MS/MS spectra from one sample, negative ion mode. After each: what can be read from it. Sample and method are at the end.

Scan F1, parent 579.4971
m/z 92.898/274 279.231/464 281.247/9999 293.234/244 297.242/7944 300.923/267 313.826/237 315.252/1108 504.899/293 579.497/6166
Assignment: The ion is C36H67O5-. Likely class: Fatty Acyls. Elutes at 328 s. CE 35.
Peaks:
579.497 C36H67O5- (precursor)
315.252 C18H35O4-
297.242 C18H33O3-
281.247 C18H33O2-
279.231 C18H31O2-

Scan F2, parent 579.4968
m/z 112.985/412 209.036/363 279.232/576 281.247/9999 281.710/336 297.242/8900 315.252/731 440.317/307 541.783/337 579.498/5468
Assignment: The ion is C36H67O5-. Elutes at 331 s. CE 35.
Peaks:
579.498 C36H67O5- (precursor)
315.252 C18H35O4-
297.242 C18H33O3-
281.247 C18H33O2-
279.232 C18H31O2-

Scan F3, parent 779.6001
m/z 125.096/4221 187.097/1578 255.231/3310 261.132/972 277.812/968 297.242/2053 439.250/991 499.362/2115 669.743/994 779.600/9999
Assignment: Likely formula C46H84O9 ([M-H]-, ion C46H83O9-). Elutes at 299 s. CE 35.
Peaks:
779.600 C46H83O9- (precursor)
499.362 C28H51O7-
297.242 C18H33O3-
261.132 C12H21O6-
255.231 C16H31O2-
187.097 C9H15O4-
125.096 C8H13O-

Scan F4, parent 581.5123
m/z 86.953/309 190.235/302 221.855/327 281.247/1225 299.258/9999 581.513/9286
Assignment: Likely formula C36H70O5 ([M-H]-, ion C36H69O5-). Elutes at 275 s. CE 35.
Peaks:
581.513 C36H69O5- (precursor)
299.258 C18H35O3-
281.247 C18H33O2-
Possible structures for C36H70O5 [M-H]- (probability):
12-(12-hydroxyoctadecanoyloxy)octadecanoic acid, CCCCCCC(O)CCCCCCCCCCC(=O)OC(CCCCCC)CCCCCCCCCCC(=O)O, p=0.26
12-(7-hydroxyoctadecanoyloxy)octadecanoic acid, CCCCCCCCCCCC(O)CCCCCC(=O)OC(CCCCCC)CCCCCCCCCCC(=O)O, p=0.25
2-(12-hydroxyoctadecanoyloxy)octadecanoic acid, CCCCCCCCCCCCCCCCC(OC(=O)CCCCCCCCCCC(O)CCCCCC)C(=O)O, p=0.08
4-(12-hydroxyoctadecanoyloxy)octadecanoic acid, CCCCCCCCCCCCCCC(CCC(=O)O)OC(=O)CCCCCCCCCCC(O)CCCCCC, p=0.08
2-(18-hydroxyoctadecanoyloxy)octadecanoic acid, CCCCCCCCCCCCCCCCC(OC(=O)CCCCCCCCCCCCCCCCCO)C(=O)O, p=0.05
other, p=0.28

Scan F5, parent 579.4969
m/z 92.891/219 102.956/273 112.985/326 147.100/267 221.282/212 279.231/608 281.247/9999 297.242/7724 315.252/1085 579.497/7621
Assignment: The ion is C36H67O5-. Elutes at 303 s. CE 35.
Peaks:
579.497 C36H67O5- (precursor)
315.252 C18H35O4-
297.242 C18H33O3-
281.247 C18H33O2-
279.231 C18H31O2-

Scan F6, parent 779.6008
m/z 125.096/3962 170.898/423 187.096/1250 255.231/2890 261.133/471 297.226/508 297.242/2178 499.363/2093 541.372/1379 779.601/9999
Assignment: Likely formula C46H84O9 ([M-H]-, ion C46H83O9-). Elutes at 303 s. CE 35.
Peaks:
779.601 C46H83O9- (precursor)
541.372 C30H53O8-
499.363 C28H51O7-
297.242 C18H33O3-
261.133 C12H21O6-
255.231 C16H31O2-
187.096 C9H15O4-
125.096 C8H13O-

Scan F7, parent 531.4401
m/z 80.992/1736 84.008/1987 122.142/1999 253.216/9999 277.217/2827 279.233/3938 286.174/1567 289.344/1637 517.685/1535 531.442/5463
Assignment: The ion is C34H59O4-. Likely class: Fatty Acyls. Elutes at 330 s. CE 35.
Peaks:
531.442 C34H59O4- (precursor)
279.233 C18H31O2-
277.217 C18H29O2-
253.216 C16H29O2-

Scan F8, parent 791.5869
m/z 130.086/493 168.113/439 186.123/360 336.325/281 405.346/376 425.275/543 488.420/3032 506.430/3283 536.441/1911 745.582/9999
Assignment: Not annotated. Elutes at 328 s. CE 35.

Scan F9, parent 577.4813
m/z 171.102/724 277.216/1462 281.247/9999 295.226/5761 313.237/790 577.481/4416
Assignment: The ion is C36H65O5-. Elutes at 289 s. CE 35.
Peaks:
577.481 C36H65O5- (precursor)
313.237 C18H33O4-
295.226 C18H31O3-
281.247 C18H33O2-
277.216 C18H29O2-
171.102 C9H15O3-

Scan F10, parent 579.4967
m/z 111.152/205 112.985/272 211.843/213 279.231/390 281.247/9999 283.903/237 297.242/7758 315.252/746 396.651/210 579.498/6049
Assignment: The ion is C36H67O5-. Likely class: Fatty Acyls. Elutes at 318 s. CE 35.
Peaks:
579.498 C36H67O5- (precursor)
315.252 C18H35O4-
297.242 C18H33O3-
281.247 C18H33O2-

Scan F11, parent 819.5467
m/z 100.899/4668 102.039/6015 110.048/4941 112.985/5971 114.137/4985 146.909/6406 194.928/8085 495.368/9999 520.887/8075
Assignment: Unassigned. Elutes at 317 s. CE 35.

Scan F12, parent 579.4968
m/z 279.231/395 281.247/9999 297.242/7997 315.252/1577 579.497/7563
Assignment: The ion is C36H67O5-. Elutes at 306 s. CE 35.
Peaks:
579.497 C36H67O5- (precursor)
315.252 C18H35O4-
297.242 C18H33O3-
281.247 C18H33O2-

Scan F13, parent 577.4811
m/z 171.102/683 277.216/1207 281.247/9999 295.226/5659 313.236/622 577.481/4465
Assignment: The ion is C36H65O5-. Elutes at 292 s. CE 35.
Peaks:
577.481 C36H65O5- (precursor)
313.236 C18H33O4-
295.226 C18H31O3-
281.247 C18H33O2-
277.216 C18H29O2-
171.102 C9H15O3-

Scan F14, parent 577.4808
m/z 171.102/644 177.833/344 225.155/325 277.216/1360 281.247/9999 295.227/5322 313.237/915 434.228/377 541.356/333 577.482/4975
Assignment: The ion is C36H65O5-. Elutes at 295 s. CE 35.
Peaks:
577.482 C36H65O5- (precursor)
313.237 C18H33O4-
295.227 C18H31O3-
281.247 C18H33O2-
277.216 C18H29O2-
171.102 C9H15O3-

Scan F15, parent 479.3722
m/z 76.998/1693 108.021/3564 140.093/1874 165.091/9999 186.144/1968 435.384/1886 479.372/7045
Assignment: Likely formula C29H52O5 ([M-H]-, ion C29H51O5-). Elutes at 328 s. CE 35.
Peaks:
479.372 C29H51O5- (precursor)
435.384 C28H51O3- (CO2 lost)
165.091 C10H13O2-

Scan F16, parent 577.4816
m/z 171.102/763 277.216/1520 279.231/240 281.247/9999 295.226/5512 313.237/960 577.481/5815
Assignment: The ion is C36H65O5-. Likely class: Fatty Acyls. Elutes at 286 s. CE 35.
Peaks:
577.481 C36H65O5- (precursor)
313.237 C18H33O4-
295.226 C18H31O3-
281.247 C18H33O2-
277.216 C18H29O2-
171.102 C9H15O3-

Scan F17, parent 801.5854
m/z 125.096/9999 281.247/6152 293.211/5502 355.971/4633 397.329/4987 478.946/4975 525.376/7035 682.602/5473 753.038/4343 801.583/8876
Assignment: Unknown. Elutes at 281 s. CE 35.

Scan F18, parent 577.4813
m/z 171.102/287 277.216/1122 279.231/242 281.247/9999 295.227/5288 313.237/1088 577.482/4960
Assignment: The ion is C36H65O5-. Elutes at 282 s. CE 35.
Peaks:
577.482 C36H65O5- (precursor)
313.237 C18H33O4-
295.227 C18H31O3-
281.247 C18H33O2-
277.216 C18H29O2-

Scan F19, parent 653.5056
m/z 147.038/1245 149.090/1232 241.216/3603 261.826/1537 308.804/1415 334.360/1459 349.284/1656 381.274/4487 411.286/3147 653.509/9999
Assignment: Likely formula C37H70N2O7 ([M-H]-, ion C37H69N2O7-). Elutes at 298 s. CE 35.
Peaks:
653.509 C37H69N2O7- (precursor)
411.286 C22H39N2O5-
381.274 C21H37N2O4-
349.284 C21H37N2O2-
241.216 C15H29O2-
Possible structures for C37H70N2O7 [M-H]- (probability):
CC(C)CCCCCCCCCCCC(=O)OC(CCCCCCCCCCCC(C)C)CC(=O)NCC(=O)NC(CO)C(=O)O, p=0.26
NAGlySer 15:0/17:0, CCCCCCCCCCCCCCC(=O)OC(CCCCCCCC)CCCCCCCC(=O)NCC(=O)NC(CO)C(=O)O, p=0.12
other, p=0.62

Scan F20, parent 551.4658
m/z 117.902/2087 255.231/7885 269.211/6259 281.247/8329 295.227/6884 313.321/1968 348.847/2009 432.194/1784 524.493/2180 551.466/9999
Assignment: Likely formula C34H64O5 ([M-H]-, ion C34H63O5-). Elutes at 287 s. CE 35.
Peaks:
551.466 C34H63O5- (precursor)
295.227 C18H31O3-
281.247 C18H33O2-
269.211 C16H29O3-
255.231 C16H31O2-

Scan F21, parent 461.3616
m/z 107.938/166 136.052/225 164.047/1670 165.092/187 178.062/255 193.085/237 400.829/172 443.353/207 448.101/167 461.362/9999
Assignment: Likely formula C29H50O4 ([M-H]-, ion C29H49O4-). Elutes at 297 s. CE 35.
Peaks:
461.362 C29H49O4- (precursor)
443.353 C29H47O3- (H2O lost)
193.085 C11H13O3-
165.092 C10H13O2-
Possible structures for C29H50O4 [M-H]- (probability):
CC1=C(C)C(=O)C2(CCC(C)(O)CCCC(C)CCCC(C)CCCC(C)C)OC2(C)C1=O, p=0.08
CC(=O)C12OC(C)(CCCC(C)CCCC(C)CCCC(C)C)CCC1(O)C(=O)C(C)=C2C, p=0.08
CC1=C(C)C2(OO)OC(C)(CCCC(C)CCCC(C)CCCC(C)C)CCC2=C(C)C1=O, p=0.04
CC1=C(C)C(=O)C2(C)OC(C)(CCCC(C)CCCC(C)CCCC(C)C)CCC2(O)C1=O, p=0.04
Alpha-Tocospiro A, CC(=O)C1(O)C(C)=C(C)C(=O)C12CCC(C)(CCCC(C)CCCC(C)CCCC(C)C)O2, p=0.03
other, p=0.73

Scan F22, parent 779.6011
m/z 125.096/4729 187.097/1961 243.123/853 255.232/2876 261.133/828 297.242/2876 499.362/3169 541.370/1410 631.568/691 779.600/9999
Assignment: Likely formula C46H84O9 ([M-H]-, ion C46H83O9-). Elutes at 296 s. CE 35.
Peaks:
779.600 C46H83O9- (precursor)
631.568 C41H75O4-
541.370 C30H53O8-
499.362 C28H51O7-
297.242 C18H33O3-
261.133 C12H21O6-
255.232 C16H31O2-
243.123 C12H19O5-
187.097 C9H15O4-
125.096 C8H13O-

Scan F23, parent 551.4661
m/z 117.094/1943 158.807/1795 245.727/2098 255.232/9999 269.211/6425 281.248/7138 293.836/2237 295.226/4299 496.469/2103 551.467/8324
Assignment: Likely formula C34H64O5 ([M-H]-, ion C34H63O5-). Elutes at 284 s. CE 35.
Peaks:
551.467 C34H63O5- (precursor)
295.226 C18H31O3-
281.248 C18H33O2-
269.211 C16H29O3-
255.232 C16H31O2-

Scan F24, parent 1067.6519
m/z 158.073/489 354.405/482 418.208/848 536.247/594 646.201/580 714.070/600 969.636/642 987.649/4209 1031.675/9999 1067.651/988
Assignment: No confident match or formula. Elutes at 305 s. CE 35.

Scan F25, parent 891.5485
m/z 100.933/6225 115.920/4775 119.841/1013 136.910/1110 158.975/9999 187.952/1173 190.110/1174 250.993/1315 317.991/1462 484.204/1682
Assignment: Unassigned. Elutes at 316 s. CE 35.

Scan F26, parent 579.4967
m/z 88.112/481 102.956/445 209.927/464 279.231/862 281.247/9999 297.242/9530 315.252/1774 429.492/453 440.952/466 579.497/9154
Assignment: The ion is C36H67O5-. Likely class: Fatty Acyls. Elutes at 312 s. CE 35.
Peaks:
579.497 C36H67O5- (precursor)
315.252 C18H35O4-
297.242 C18H33O3-
281.247 C18H33O2-
279.231 C18H31O2-

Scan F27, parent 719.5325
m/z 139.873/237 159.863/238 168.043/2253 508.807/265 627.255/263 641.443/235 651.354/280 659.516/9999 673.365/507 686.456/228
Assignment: Level 3: SM 32:1;O2 | C37H75N2O6P | [M+HCOO]-. Elutes at 315 s. CE 35.

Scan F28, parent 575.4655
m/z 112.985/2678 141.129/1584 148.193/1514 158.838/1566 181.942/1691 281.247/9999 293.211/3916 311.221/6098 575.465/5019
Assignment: The ion is C36H63O5-. Likely class: Fatty Acyls. Elutes at 297 s. CE 35.
Peaks:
575.465 C36H63O5- (precursor)
311.221 C18H31O4-
293.211 C18H29O3-
281.247 C18H33O2-
141.129 C9H17O-

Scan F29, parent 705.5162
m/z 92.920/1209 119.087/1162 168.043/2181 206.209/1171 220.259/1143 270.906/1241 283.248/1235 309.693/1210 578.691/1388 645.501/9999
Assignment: SM 31:1;O2, C36H73N2O6P, [M+HCOO]-; sphingomyelin by its class-specific fragments. Elutes at 282 s. CE 35.
Peaks:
119.087 C9H11-

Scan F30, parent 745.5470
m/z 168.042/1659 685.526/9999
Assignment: [M+HCOO]- of SM 34:2;O2, C39H77N2O6P. Elutes at 325 s. CE 35.
Peaks:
685.526 C38H74N2O6P- (C2H4O2 lost)
168.042 C4H11NO4P-

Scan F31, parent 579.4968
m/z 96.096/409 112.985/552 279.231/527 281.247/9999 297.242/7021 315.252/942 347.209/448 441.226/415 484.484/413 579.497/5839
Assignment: The ion is C36H67O5-. Elutes at 315 s. CE 35.
Peaks:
579.497 C36H67O5- (precursor)
315.252 C18H35O4-
297.242 C18H33O3-
281.247 C18H33O2-
279.231 C18H31O2-

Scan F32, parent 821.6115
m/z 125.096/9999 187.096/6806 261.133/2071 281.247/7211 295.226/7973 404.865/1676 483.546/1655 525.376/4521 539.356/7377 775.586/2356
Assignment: The ion is C48H85O10-. Elutes at 303 s. CE 35.
Peaks:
539.356 C30H51O8-
525.376 C30H53O7-
295.226 C18H31O3-
281.247 C18H33O2-
261.133 C12H21O6-
187.096 C9H15O4-
125.096 C8H13O-

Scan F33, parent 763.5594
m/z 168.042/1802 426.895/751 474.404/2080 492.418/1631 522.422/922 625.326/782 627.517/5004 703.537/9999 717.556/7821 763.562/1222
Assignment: The ion is C40H80N2O9P-. Elutes at 281 s. CE 35.
Peaks:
763.562 C40H80N2O9P- (precursor)
717.556 C39H78N2O7P- (CH2O2 lost)
703.537 C38H76N2O7P- (C2H4O2 lost)
492.418 C27H59NO4P-
474.404 C27H57NO3P-
168.042 C4H11NO4P-

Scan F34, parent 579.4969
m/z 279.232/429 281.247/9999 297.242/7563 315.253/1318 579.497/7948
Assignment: The ion is C36H67O5-. Elutes at 325 s. CE 35.
Peaks:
579.497 C36H67O5- (precursor)
315.253 C18H35O4-
297.242 C18H33O3-
281.247 C18H33O2-
279.232 C18H31O2-

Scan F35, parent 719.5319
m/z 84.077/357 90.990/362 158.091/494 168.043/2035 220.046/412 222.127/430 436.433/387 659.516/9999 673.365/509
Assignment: Fragments are those of a sphingomyelin. Mass fits SM 32:1;O2, C37H75N2O6P, as [M+HCOO]-. Elutes at 328 s. CE 35.

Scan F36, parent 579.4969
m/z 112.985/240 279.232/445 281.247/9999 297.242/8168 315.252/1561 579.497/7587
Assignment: The ion is C36H67O5-. Elutes at 309 s. CE 35.
Peaks:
579.497 C36H67O5- (precursor)
315.252 C18H35O4-
297.242 C18H33O3-
281.247 C18H33O2-
279.232 C18H31O2-

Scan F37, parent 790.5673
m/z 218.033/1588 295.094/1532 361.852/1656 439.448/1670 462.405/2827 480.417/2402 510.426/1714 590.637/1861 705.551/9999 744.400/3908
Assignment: No annotation. Elutes at 308 s. CE 35.

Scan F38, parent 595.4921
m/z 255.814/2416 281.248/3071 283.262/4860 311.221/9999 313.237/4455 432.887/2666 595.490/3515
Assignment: The ion is C36H67O6-. Elutes at 276 s. CE 35.
Peaks:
595.490 C36H67O6- (precursor)
313.237 C18H33O4-
311.221 C18H31O4-
283.262 C18H35O2-
281.248 C18H33O2-

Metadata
Acquired on: Obitrap ID-X Tribrid
Run type: pooled QC
Method: HILIC, negative ESI, metabolomics
Sample: material: Bone
Data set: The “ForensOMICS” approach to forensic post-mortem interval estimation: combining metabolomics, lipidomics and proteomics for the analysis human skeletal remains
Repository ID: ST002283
